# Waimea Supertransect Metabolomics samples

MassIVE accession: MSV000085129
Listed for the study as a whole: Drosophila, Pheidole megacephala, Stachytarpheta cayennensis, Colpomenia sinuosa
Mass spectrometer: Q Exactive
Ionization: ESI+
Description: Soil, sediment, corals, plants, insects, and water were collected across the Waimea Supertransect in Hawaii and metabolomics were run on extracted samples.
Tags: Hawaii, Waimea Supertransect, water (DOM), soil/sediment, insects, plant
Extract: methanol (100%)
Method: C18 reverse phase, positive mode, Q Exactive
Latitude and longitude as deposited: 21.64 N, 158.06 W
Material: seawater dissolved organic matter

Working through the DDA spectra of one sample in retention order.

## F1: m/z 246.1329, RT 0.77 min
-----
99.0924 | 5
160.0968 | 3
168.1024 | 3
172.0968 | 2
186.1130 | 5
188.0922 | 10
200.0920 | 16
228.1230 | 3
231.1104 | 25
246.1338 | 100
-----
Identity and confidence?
Ion C11H20NO5+, likely [M+H]+ of C11H19NO5; structure open.

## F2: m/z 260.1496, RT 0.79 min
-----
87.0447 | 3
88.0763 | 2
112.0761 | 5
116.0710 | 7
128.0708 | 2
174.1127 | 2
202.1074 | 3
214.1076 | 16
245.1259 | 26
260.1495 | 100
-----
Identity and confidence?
Composition C12H22NO5+; not identified further.

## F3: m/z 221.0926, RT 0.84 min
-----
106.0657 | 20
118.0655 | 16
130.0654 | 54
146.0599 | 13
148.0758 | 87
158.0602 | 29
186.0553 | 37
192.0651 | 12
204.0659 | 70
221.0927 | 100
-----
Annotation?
Ion C11H13N2O3+, likely [M+H]+ of C11H12N2O3; structure open.
Possible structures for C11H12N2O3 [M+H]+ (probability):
0.05 2-hydroxy-tryptophan, NC(Cc1c(O)[nH]c2ccccc12)C(=O)O
0.05 5-hydroxy-l-tryptophan, NC(Cc1c[nH]c2ccc(O)cc12)C(=O)O
0.90 something else

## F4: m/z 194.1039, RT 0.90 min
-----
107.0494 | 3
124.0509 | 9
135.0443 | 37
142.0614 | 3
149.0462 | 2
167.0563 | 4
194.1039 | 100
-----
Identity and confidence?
Ion C8H12N5O+, likely [M+H]+ of C8H11N5O; structure open.
Possible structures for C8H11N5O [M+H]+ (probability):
0.16 2-(dimethylamino)-9-methyl-1H-purin-6-one, CN(C)c1nc2c(ncn2C)c(=O)[nH]1
0.07 CN(C)c1nc(O)c2c(ncn2C)n1
0.04 2-(dimethylamino)-3-methyl-7H-purin-6-one, CN(C)c1nc(=O)c2[nH]cnc2n1C
0.73 something else

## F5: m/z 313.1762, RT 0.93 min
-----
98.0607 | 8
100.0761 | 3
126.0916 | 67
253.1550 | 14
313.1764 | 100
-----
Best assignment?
Ion formula probably C15H25N2O5+.

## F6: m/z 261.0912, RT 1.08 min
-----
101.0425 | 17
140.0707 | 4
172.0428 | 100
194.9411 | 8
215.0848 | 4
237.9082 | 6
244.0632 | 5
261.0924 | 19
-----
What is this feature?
Ion C10H17N2O4S+, likely [M+H]+ of C10H16N2O4S; structure open. Likely class: Carboxylic acids and derivatives.

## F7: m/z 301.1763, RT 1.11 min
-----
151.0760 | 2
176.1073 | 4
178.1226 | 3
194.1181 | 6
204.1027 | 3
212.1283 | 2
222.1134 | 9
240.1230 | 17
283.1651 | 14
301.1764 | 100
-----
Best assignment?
Composition C14H25N2O5+; not identified further.

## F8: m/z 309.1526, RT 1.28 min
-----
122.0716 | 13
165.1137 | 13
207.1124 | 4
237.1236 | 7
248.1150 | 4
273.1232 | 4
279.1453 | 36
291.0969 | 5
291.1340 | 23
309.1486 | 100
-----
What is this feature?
No confident match or formula.

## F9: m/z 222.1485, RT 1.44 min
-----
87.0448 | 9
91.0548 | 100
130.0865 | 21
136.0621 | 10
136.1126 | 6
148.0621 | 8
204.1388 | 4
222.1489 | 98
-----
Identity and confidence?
Composition C13H20NO2+; not identified further.

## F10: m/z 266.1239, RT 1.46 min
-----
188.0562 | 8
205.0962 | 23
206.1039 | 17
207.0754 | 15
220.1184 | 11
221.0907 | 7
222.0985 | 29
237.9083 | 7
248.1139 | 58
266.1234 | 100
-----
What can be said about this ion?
Ion C10H20NO7+; neutral C10H19NO7, RDBE 2; structure open.

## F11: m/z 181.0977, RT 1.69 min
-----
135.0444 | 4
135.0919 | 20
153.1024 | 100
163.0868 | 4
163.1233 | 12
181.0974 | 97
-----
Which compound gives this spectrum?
Composition C9H13N2O2+; not identified further.

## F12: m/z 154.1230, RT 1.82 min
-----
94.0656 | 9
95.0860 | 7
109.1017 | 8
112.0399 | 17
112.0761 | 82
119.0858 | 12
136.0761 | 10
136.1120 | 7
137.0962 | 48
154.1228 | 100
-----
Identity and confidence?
Composition C9H16NO+; not identified further.

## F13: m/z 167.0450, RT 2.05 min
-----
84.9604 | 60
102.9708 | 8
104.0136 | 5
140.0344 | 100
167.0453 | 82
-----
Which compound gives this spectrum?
Ion C7H7N2O3+, likely [M+H]+ of C7H6N2O3; structure open. Likely class: Pyridines and derivatives.
Possible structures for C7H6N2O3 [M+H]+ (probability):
0.12 6-carbamoylpyridine-2-carboxylic acid, NC(=O)c1cccc(C(=O)O)n1
0.08 2-carbamoylpyridine-4-carboxylic acid, NC(=O)c1cc(C(=O)O)ccn1
0.80 something else

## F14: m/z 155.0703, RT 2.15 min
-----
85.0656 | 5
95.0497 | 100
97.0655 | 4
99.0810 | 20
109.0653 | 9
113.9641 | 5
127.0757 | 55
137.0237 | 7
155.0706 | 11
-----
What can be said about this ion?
Composition C8H11O3+; not identified further.

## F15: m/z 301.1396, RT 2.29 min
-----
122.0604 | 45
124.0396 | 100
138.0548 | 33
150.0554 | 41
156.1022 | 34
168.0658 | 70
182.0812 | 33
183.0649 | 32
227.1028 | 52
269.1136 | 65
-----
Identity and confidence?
Ion C13H21N2O6+, likely [M+H]+ of C13H20N2O6; structure open.

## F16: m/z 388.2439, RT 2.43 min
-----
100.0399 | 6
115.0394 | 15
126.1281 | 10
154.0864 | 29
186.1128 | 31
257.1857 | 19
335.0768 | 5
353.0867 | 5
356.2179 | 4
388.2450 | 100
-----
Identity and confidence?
Composition C18H34N3O6+; not identified further. Likely class: Carboxylic acids and derivatives.

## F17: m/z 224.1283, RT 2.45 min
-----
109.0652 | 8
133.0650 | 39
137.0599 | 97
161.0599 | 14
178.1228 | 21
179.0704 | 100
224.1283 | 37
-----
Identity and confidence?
Composition C12H18NO3+; not identified further.

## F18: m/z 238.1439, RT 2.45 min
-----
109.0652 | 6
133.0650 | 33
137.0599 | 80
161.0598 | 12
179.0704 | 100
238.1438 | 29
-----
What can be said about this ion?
Composition C13H20NO3+; not identified further. Likely class: Carboxylic acids and derivatives.

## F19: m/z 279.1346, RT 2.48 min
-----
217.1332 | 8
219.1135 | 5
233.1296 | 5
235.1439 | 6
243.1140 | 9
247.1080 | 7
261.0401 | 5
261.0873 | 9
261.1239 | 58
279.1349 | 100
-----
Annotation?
Ion formula probably C14H19N2O4+.

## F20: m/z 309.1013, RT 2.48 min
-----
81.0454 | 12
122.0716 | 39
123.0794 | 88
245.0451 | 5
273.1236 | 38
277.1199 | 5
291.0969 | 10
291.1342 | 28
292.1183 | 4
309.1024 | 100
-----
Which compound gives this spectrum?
No confident match or formula.

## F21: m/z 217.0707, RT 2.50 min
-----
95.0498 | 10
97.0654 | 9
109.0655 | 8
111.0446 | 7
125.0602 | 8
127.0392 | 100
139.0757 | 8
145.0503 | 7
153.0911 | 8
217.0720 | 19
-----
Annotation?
Composition C9H13O6+; not identified further.

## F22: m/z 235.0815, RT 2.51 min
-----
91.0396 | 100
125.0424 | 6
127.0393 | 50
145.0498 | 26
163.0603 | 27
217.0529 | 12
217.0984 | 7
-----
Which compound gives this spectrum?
Composition C9H15O7+; not identified further.

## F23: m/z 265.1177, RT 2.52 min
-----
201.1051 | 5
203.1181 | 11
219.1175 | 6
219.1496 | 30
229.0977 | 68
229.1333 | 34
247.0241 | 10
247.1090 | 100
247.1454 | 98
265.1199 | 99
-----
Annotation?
Composition C13H17N2O4+; not identified further.

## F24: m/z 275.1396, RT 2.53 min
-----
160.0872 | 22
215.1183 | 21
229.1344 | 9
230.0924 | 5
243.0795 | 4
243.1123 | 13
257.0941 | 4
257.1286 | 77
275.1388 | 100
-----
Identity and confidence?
Composition C15H19N2O3+; not identified further.

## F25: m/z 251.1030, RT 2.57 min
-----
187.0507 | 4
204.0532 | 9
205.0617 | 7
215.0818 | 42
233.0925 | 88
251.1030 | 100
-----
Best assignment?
Ion C12H15N2O4+, likely [M+H]+ of C12H14N2O4; structure open.

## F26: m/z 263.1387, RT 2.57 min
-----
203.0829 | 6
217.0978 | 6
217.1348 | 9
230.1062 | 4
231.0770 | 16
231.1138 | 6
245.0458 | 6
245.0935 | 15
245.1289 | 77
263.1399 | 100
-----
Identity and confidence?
Composition C14H19N2O3+; not identified further.

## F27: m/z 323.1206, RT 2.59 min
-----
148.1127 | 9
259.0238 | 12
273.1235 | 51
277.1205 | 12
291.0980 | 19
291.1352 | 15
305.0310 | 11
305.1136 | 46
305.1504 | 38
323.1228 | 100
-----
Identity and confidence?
No annotation.

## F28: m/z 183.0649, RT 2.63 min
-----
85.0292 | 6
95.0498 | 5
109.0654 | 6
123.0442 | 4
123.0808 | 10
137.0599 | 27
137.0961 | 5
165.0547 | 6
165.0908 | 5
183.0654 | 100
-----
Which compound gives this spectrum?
Composition C9H11O4+; not identified further.

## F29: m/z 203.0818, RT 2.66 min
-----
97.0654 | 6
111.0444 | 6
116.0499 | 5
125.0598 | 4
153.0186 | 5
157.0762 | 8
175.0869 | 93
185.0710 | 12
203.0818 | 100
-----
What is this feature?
Composition C11H11N2O2+; not identified further.

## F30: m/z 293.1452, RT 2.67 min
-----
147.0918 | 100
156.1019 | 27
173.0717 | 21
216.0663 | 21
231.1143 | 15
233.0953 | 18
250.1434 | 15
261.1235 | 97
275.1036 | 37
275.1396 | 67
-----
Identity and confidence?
No confident match or formula.

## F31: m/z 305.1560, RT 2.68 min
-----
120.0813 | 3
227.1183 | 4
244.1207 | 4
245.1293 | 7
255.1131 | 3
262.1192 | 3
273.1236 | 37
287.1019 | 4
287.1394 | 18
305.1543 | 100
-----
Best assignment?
No confident match or formula.

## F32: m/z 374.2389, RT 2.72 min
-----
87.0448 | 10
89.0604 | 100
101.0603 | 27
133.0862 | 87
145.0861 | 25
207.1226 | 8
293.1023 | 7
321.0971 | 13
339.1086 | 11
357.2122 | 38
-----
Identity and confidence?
Ion C15H36NO9+, likely [M+NH4]+ of C15H32O9; structure open. Likely class: Glycerolipids.

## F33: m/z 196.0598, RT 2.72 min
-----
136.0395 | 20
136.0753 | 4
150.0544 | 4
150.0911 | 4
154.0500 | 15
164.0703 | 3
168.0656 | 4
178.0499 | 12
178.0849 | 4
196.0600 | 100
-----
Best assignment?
Ion C9H10NO4+, likely [M+H]+ of C9H9NO4; structure open.

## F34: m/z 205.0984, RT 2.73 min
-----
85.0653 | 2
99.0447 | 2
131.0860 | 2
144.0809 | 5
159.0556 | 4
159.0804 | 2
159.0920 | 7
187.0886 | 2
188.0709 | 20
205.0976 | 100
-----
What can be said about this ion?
Composition C11H13N2O2+; not identified further.

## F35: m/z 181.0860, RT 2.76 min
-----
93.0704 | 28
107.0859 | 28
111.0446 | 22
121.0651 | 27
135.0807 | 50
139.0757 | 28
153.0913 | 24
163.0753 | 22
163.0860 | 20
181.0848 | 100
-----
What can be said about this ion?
No annotation.

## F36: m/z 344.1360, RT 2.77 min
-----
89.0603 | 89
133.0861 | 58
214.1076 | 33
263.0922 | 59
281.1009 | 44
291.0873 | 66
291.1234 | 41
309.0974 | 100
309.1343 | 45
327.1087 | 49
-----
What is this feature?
Composition C15H22NO8+; not identified further.

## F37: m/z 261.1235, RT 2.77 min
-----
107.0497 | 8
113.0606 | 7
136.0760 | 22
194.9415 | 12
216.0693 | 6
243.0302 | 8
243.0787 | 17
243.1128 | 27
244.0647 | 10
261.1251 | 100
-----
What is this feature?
Ion C14H17N2O3+, likely [M+H]+ of C14H16N2O3; structure open.
Possible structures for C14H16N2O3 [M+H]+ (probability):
0.19 cyclo(tyrosyl-prolyl), O=C1NC(Cc2ccc(O)cc2)C(=O)N2CCCC12
0.05 4-(2-oxo-3-prop-1-en-2-ylbenzimidazol-1-yl)butanoic acid, C=C(C)n1c(=O)n(CCCC(=O)O)c2ccccc21
0.76 something else

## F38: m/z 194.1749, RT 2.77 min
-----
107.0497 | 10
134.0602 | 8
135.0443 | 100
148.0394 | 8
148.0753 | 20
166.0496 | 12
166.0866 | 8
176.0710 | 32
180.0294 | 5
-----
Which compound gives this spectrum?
Not annotated.
